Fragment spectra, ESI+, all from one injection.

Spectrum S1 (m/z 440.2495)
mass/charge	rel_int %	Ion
212.103	100	C9H14N3O3+
196.060	41	C9H10NO4+
213.087	37	C9H13N2O4+
213.123	26	C10H17N2O3+
327.166	26	C14H23N4O5+
184.110	24
171.076	23	C7H11N2O3+
211.145	20	C11H19N2O2+
167.082	19	C8H11N2O2+
183.151	17
116.070	17	C5H10NO2+
195.078	15	C9H11N2O3+
230.115	14	C9H16N3O4+
440.246	12	C20H34N5O6+ (precursor)
136.076	12	C8H10NO+
310.140	12	C14H20N3O5+
200.138	9	C9H18N3O2+
325.185	7	C15H25N4O4+
125.072	7	C6H9N2O+
98.056	7
168.093	7
183.114	7	C9H15N2O2+
Interpretation: Likely formula C20H33N5O6 ([M+H]+, ion C20H34N5O6+). It comes off at 1.7 min.
Candidates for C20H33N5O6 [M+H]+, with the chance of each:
CCC(C)C(N)C(=O)N1CCCC1C(=O)NC(CC(N)=O)C(=O)N1CCCC1C(=O)O (in silico), p=0.07
CC(C)CC(N)C(=O)N1CCCC1C(=O)NC(CC(N)=O)C(=O)N1CCCC1C(=O)O (in silico), p=0.05
not listed, p=0.88

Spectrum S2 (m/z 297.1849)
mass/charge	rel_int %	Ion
145.102	100	C11H13+
195.117	67	C15H15+
236.156	45	C18H20+•
181.100	32	C14H13+
237.162	32	C18H21+ (loss of C2H4O2)
183.117	23	C14H15+
221.133	22	C17H17+ (loss of C3H8O2)
251.179	22	C19H23+ (loss of CH2O2)
282.161	20	C19H22O2+•
209.132	17	C16H17+ (loss of C4H8O2)
196.122	16
297.185	15	C20H25O2+ (precursor)
167.086	14	C13H11+
157.101	12	C12H13+
129.069	11	C10H9+
105.070	11	C8H9+
146.103	11
131.086	10	C10H11+
169.101	10	C13H13+
222.138	10
179.085	9	C14H11+
155.086	9	C12H11+
Interpretation: The ion is C20H25O2+. It comes off at 2.3 min.

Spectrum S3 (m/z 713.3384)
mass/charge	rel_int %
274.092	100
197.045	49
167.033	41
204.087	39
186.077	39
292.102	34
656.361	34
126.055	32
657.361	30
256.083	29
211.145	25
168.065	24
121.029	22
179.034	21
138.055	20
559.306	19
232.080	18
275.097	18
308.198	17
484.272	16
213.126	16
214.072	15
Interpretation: Unassigned. It comes off at 1.8 min.

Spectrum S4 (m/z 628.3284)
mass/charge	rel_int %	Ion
415.218	100
284.124	51
155.082	23	C7H11N2O2+
186.124	23	C8H16N3O2+
416.221	18
243.134	16
187.072	8
256.130	8
285.128	8
318.165	7
397.208	7
302.134	6	C12H20N3O6+
197.129	6	C10H17N2O2+
261.145	5
127.087	5	C6H11N2O+
214.119	5	C9H16N3O3+
169.097	4	C8H13N2O2+
369.213	4
417.223	3
159.077	3
300.156	3
Interpretation: Likely formula C27H45N7O10 ([M+H]+, ion C27H46N7O10+). It comes off at 1.9 min.
Candidates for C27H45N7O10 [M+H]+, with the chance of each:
CCC(C)C(NC(=O)C(CCC(=O)O)NC(=O)CNC(=O)C1CCCN1C(=O)C(NC(=O)C(N)CC(N)=O)C(C)C)C(=O)O (in silico), p=0.08
CC(C)CC(NC(=O)C(CCC(=O)O)NC(=O)CNC(=O)C1CCCN1C(=O)C(NC(=O)C(N)CC(N)=O)C(C)C)C(=O)O (in silico), p=0.03
not listed, p=0.89

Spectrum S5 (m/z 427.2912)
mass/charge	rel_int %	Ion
215.139	100	C10H19N2O3+
185.165	20	C10H21N2O+
169.134	17	C9H17N2O+
211.144	16	C11H19N2O2+
183.150	12	C10H19N2O+
216.143	10
197.128	9	C10H17N2O2+
116.071	7	C5H10NO2+
136.076	6	C8H10NO+
197.037	6
186.168	5
141.101	4
213.160	4
212.150	4
120.082	4
86.096	3
198.132	3
Interpretation: Likely formula C21H38N4O5 ([M+H]+, ion C21H39N4O5+). It comes off at 2.0 min.
Candidates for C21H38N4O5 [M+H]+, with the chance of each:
CC(C)CC(NC(=O)C(N)C(C)C)C(=O)N1CCCC1C(=O)NC(C(=O)O)C(C)C, p=0.30
CCC(C)C(NC(=O)C(N)C(C)C)C(=O)N1CCCC1C(=O)NC(C(=O)O)C(C)C (in silico), p=0.06
CC(C)CC(N)C(=O)NC(C(=O)N1CCCC1C(=O)NC(C(=O)O)C(C)C)C(C)C (in silico), p=0.03
CCC(C)C(N)C(=O)NC(C(=O)N1CCCC1C(=O)NC(C(=O)O)C(C)C)C(C)C (in silico), p=0.03
not listed, p=0.58

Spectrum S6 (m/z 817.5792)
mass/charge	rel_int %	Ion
355.263	100	C24H35O2+
373.272	55	C24H37O3+
353.247	33	C24H33O2+
356.267	31
374.278	20
337.253	18	C24H33O+
354.251	17
371.257	16	C24H35O3+
389.269	16	C24H37O4+
335.238	15	C24H31O+
372.260	7
245.154	7	C16H21O2+
357.271	6
271.168	6	C18H23O2+
390.268	6
159.118	5
336.238	5
391.284	5	C24H39O4+
199.147	5	C15H19+
338.254	5
343.259	5
213.163	4	C16H21+
Interpretation: The ion is C48H81O10+. It comes off at 2.5 min.
Candidates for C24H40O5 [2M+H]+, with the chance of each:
Muricholic acid, CC(CCC(=O)O)C1CCC2C3C(O)C(O)C4CC(O)CCC4(C)C3CCC12C, p=0.30
CC(CCC(=O)O)C1CCC2C3C(O)CC4CC(O)CCC4(C)C3C(O)CC12C, p=0.07
not listed, p=0.63

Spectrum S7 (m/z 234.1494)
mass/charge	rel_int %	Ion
148.075	100	C9H10NO+ (loss of C5H10O)
188.107	65	C12H14NO+ (loss of C2H6O)
216.138	59	C14H18NO+ (loss of H2O)
176.107	57	C11H14NO+ (loss of C3H6O)
173.083	55	C11H11NO+•
137.084	55	C8H11NO+•
201.115	42	C13H15NO+•
192.140	41	C12H18NO+ (loss of C2H2O)
176.071	36	C10H10NO2+ (loss of C4H10)
204.104	36
146.061	35	C9H8NO+ (loss of C5H12O)
133.053	35	C8H7NO+•
164.106	35
147.067	33	C9H9NO+•
150.091	32	C9H12NO+ (loss of C5H8O)
189.112	32
122.061	30	C7H8NO+
159.104	28	C11H13N+•
162.092	27	C10H12NO+ (loss of C4H8O)
130.062	27
190.121	21
134.062	20
Interpretation: Tentative composition C14H20NO2+. It comes off at 1.9 min.

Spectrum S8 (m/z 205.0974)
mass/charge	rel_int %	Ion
118.065	100	C8H8N+ (loss of C3H5NO2)
146.060	95	C9H8NO+ (loss of C2H5NO)
143.073	78	C10H9N+•
144.079	59
132.081	56	C9H10N+ (loss of C2H3NO2)
130.067	41
170.061	37	C11H8NO+ (loss of H2O + NH3)
115.054	35	C9H7+ (loss of C2H6N2O2)
142.066	32	C10H8N+ (loss of CH5NO2)
117.058	27	C8H7N+•
119.070	14
159.090	13
171.061	13
145.084	13
188.071	12	C11H10NO2+ (loss of NH3)
147.063	11
91.055	9	C7H7+
133.083	9
140.049	9
127.058	9
116.058	9
155.062	8
Interpretation: Level 3: C11H12N2O2 | [M+H]+ | Tryptophan or isomer | c1[nH]c2ccccc2c1CC(N)C(=O)O. It comes off at 1.1 min.

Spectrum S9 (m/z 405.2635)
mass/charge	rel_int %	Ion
369.243	100	C24H33O3+ (loss of 2 H2O)
268.182	56	C19H24O+•
227.107	36
209.133	36	C16H17+
351.231	36	C24H31O2+ (loss of 3 H2O)
241.159	34	C17H21O+
227.143	30	C16H19O+
97.065	28	C6H9O+
370.245	21
333.221	20	C24H29O+ (loss of H8O4)
311.200	19	C21H27O2+ (loss of C3H10O3)
145.101	19	C11H13+
253.159	18
405.262	17	C24H37O5+ (precursor)
185.132	16	C14H17+
199.149	15	C15H19+
183.117	15	C14H15+
269.187	15
213.127	15	C15H17O+
171.117	14	C13H15+
157.102	13	C12H13+
121.065	12	C8H9O+
Interpretation: The ion is C24H37O5+. May be an in-source fragment. It comes off at 2.4 min.

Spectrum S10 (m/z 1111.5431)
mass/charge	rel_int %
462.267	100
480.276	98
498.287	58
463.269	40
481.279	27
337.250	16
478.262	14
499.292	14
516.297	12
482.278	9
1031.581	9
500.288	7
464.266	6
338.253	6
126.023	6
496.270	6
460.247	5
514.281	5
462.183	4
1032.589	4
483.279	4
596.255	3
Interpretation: No annotation. It comes off at 2.1 min.

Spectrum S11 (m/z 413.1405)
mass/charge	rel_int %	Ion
136.062	100	C5H6N5+
162.042	64	C6H4N5O+
281.098	27
213.124	23
116.071	9
163.044	7
120.065	5	C4H10NO3+
171.151	5
137.065	4
245.111	4
201.089	4
214.129	4
183.116	3
119.034	3
Interpretation: Level 3: C15H20N6O8 | [M+H]+ | N6-Threonylcarbamoyladenosine or isomer | CC(O)C(NC(=O)Nc1ncnc2c1ncn2C1OC(CO)C(O)C1O)C(=O)O. It comes off at 1.7 min.

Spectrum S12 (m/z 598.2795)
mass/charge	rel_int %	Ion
204.087	100	C8H14NO5+
186.077	88	C8H12NO4+
126.055	88	C6H8NO2+
233.148	54	C10H21N2O4+
138.056	52	C7H8NO2+
144.065	45	C6H10NO3+
229.118	36	C10H17N2O4+
246.144	31	C10H20N3O4+
168.065	27	C8H10NO3+
205.087	23
132.105	22
139.059	20
187.142	19
200.148	18
187.109	16	C8H15N2O3+
215.139	14	C10H19N2O3+
314.178	13
366.137	13	C9H24N3O12+
110.072	13	C5H8N3+
213.099	12	C10H15NO4+•
234.157	12
340.190	10
Interpretation: Likely formula C24H43N3O14 ([M+H]+, ion C24H44N3O14+). Class: Organooxygen compounds. It comes off at 0.9 min.
Candidates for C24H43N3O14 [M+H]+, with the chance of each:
CCC(C)C(NC(=O)C(N)C(C)OC1OC(CO)C(O)C(OC2OC(CO)C(O)C(O)C2O)C1NC(C)=O)C(=O)O (in silico), p=0.08
CC(=O)NC1C(OC(C)C(N)C(=O)NC(CC(C)C)C(=O)O)OC(CO)C(O)C1OC1OC(CO)C(O)C(O)C1O (in silico), p=0.04
not listed, p=0.88

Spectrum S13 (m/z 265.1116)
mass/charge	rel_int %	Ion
122.071	100	C6H8N3+
144.049	32	C6H10NOS+
81.046	13
123.074	13
137.045	12	C5H5N4O+
165.006	10
140.000	9
84.962	8
126.036	8	C6H8NS+
188.012	8
165.043	8
185.031	8
218.983	8
176.022	7
209.037	7
121.992	7
159.006	7
202.955	7
127.036	7
145.051	7
161.028	6
236.991	6
Interpretation: The ion is C12H17N4OS+. Class: Diazines. It comes off at 0.4 min.

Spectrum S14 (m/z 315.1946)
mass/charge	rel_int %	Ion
211.113	100	C15H15O+
155.086	67	C12H11+
253.197	56	C19H25+ (loss of CH2O3)
145.101	51	C11H13+
143.086	48	C11H11+
187.113	46	C13H15O+
197.132	42	C15H17+
147.116	42
181.102	41	C14H13+
195.117	40	C15H15+
105.069	38	C8H9+
119.084	37
183.113	37
147.079	34
159.115	32
107.085	31	C8H11+
109.100	30	C8H13+
194.154	30
121.105	29
148.085	29
159.080	27	C11H11O+
131.085	25	C10H11+
Interpretation: The ion is C20H27O3+. It comes off at 2.3 min.
Candidates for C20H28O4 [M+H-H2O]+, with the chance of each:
Hawaiinolide C, C=CC1C(=C)CCC2C1CC1OC(=O)C3(C)C(O)CCC2(C)C13O, p=0.20
not listed, p=0.80

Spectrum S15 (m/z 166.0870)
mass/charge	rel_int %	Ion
103.054	100	C8H7+ (loss of CH5NO2)
120.081	76	C8H10N+ phenylalanine immonium
91.054	12	C7H7+ benzyl/tropylium
104.058	10
121.084	9
93.070	8	C7H9+ (piece *Cc1ccccc1)
118.066	5
77.038	3
107.051	3
Interpretation: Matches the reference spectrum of Phenylalanine. Formula C9H11NO2, ion [M+H]+, structure c1ccccc1CC(N)C(=O)O. No standard was run, so an isomer is possible. It comes off at 0.7 min.

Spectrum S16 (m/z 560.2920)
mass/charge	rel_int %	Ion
217.118	100	C9H17N2O4+
231.098	51	C9H15N2O5+
203.103	47	C8H15N2O4+
218.121	11
168.065	9	C8H10NO3+
185.093	8	C8H13N2O3+
232.101	7
140.070	5	C7H10NO2+
204.105	4
186.077	4
330.201	4
244.129	4
199.106	3
Interpretation: Likely formula C24H41N5O10 ([M+H]+, ion C24H42N5O10+). It comes off at 1.8 min.
Candidates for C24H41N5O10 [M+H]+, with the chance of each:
CCC(C)C(NC(=O)C(CCC(=O)O)NC(=O)C(N)C(C)O)C(=O)N1CCCC1C(=O)NC(C(=O)O)C(C)O (in silico), p=0.12
CC(C)CC(NC(=O)C(CCC(=O)O)NC(=O)C(N)C(C)O)C(=O)N1CCCC1C(=O)NC(C(=O)O)C(C)O (in silico), p=0.07
not listed, p=0.81

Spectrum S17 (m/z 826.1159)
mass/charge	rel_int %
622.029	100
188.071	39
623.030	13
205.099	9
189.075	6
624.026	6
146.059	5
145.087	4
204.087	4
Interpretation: No annotation. It comes off at 1.2 min.

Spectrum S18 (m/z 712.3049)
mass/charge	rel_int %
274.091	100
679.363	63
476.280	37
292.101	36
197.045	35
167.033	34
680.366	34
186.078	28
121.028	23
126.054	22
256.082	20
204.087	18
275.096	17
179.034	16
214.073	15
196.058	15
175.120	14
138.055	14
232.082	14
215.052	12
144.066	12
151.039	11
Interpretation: No annotation. It comes off at 0.9 min.

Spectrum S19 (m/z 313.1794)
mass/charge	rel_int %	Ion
211.112	100	C15H15O+
267.174	63	C19H23O+ (loss of CH2O2)
145.101	35	C11H13+
195.118	34	C15H15+
225.126	32
169.101	32	C13H13+
173.096	26	C12H13O+
187.112	23	C13H15O+
183.116	21	C14H15+
210.139	21	C16H18+•
209.133	20	C16H17+
212.114	20
181.100	19
184.121	17
223.147	17	C17H19+ (loss of C3H6O3)
197.096	14	C14H13O+
143.087	14
147.081	14	C10H11O+
119.085	14	C9H11+
155.086	14	C12H11+
154.079	13
238.171	13	C18H22+•
Interpretation: The ion is C20H25O3+. It comes off at 2.3 min.

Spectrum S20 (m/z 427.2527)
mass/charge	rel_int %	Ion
217.119	100	C9H17N2O4+
314.170	72	C14H24N3O5+
183.150	41	C10H19N2O+
211.144	19	C11H19N2O2+
98.062	17
315.175	12
218.124	10
199.077	10	C13H11O2+
86.096	8	C5H12N+
126.055	8	C6H8NO2+
136.074	8
199.109	8	C9H15N2O3+
155.085	7	C12H11+
197.107	7	C13H13N2+
190.122	6	C12H16NO+
198.090	6
160.044	6
308.199	6
187.069	6
244.133	6
200.021	5
267.136	5	C18H19O2+
Interpretation: Likely formula C20H34N4O6 ([M+H]+, ion C20H35N4O6+). It comes off at 1.6 min.
Candidates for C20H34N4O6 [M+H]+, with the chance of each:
CC(C)CC(N)C(=O)N1CCCC1C(=O)N1CCCC1C(=O)NC(C(=O)O)C(C)O (in silico), p=0.12
CCC(C)C(N)C(=O)N1CCCC1C(=O)N1CCCC1C(=O)NC(C(=O)O)C(C)O (in silico), p=0.08
not listed, p=0.80

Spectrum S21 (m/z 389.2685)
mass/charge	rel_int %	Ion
353.248	100	C24H33O2+ (loss of 2 H2O)
159.117	98	C12H15+
185.133	80	C14H17+
335.236	79	C24H31O+ (loss of 3 H2O)
209.133	75	C16H17+
145.101	75	C11H13+
157.103	70
355.264	63
225.163	60	C17H21+
317.226	59	C24H29+ (loss of H8O4)
183.116	58	C14H15+
211.149	55	C16H19+
173.132	55	C13H17+
197.131	54	C15H17+
235.148	54
121.101	52	C9H13+
143.087	50
133.100	49	C10H13+
169.101	49	C13H13+
105.071	47	C8H9+
229.158	47	C16H21O+
107.085	46	C8H11+
Interpretation: The ion is C24H37O4+. It comes off at 2.5 min.

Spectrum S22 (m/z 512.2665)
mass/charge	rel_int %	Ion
126.022	100	C2H8NO3S+
337.252	63	C24H33O+
462.266	40
209.133	40	C16H17+
355.263	37	C24H35O2+
208.063	29	C7H14NO4S+
480.276	28
159.117	28	C12H15+
199.148	25	C15H19+
161.132	23	C12H17+
319.241	23	C24H31+
147.116	22	C11H15+
213.164	18	C16H21+
241.158	13	C17H21O+
157.101	13	C12H13+
145.101	13	C11H13+
175.148	13	C13H19+
185.132	13	C14H17+
309.256	12	C23H33+
173.133	12	C13H17+
177.129	12
227.180	12	C17H23+
Interpretation: The ion is C26H42NO7S+. Class: Steroids and steroid derivatives. It comes off at 2.2 min.

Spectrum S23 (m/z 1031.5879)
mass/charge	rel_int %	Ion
480.277	100
462.267	30
481.280	23
498.287	11
126.022	11	C2H8NO3S+
463.269	7
337.253	7
482.278	6
355.262	5	C24H35O2+
499.290	3
Interpretation: The ion is C52H91N2O14S2+. Class: Steroids and steroid derivatives. It comes off at 2.2 min.
Candidates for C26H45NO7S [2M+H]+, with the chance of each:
taurohyocholic acid, CC(CCC(=O)NCCS(=O)(=O)O)C1CCC2C3C(O)C(O)C4CC(O)CCC4(C)C3CCC12C, p=0.30
not listed, p=0.70

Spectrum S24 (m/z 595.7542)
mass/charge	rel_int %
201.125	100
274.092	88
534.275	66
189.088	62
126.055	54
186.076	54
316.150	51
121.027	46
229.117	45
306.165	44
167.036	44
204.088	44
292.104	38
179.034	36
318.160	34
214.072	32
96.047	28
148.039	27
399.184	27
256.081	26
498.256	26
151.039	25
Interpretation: Not annotated. It comes off at 1.6 min.

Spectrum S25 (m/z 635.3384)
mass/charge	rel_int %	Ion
314.171	100	C14H24N3O5+
217.119	54
315.175	15
195.115	10
296.161	9	C14H22N3O4+
183.150	9	C10H19N2O+
211.144	7	C11H19N2O2+
427.254	6
181.098	5	C9H13N2O2+
419.231	5
294.182	5	C15H24N3O3+
126.055	4	C6H8NO2+
209.094	4	C10H13N2O3+
316.176	4
617.321	4
218.120	4
391.230	4
297.157	3
Interpretation: Likely formula C30H46N6O9 ([M+H]+, ion C30H47N6O9+). Class: Polypeptides. It comes off at 1.9 min.
Candidates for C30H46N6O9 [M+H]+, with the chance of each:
CC(C)CC(NC(=O)C1CCCN1C(=O)C1CCC(=O)N1)C(=O)N1CCCC1C(=O)N1CCCC1C(=O)NC(C(=O)O)C(C)O (in silico), p=0.13
CCC(C)C(NC(=O)C1CCCN1C(=O)C1CCC(=O)N1)C(=O)N1CCCC1C(=O)N1CCCC1C(=O)NC(C(=O)O)C(C)O (in silico), p=0.03
not listed, p=0.84

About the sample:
Source: Mus musculus
Mass spectrometer: impact
Genotype: ApoE knockout
Material: feces
Dataset: ApoE-Knockout Mice Hypoxia Antibiotics
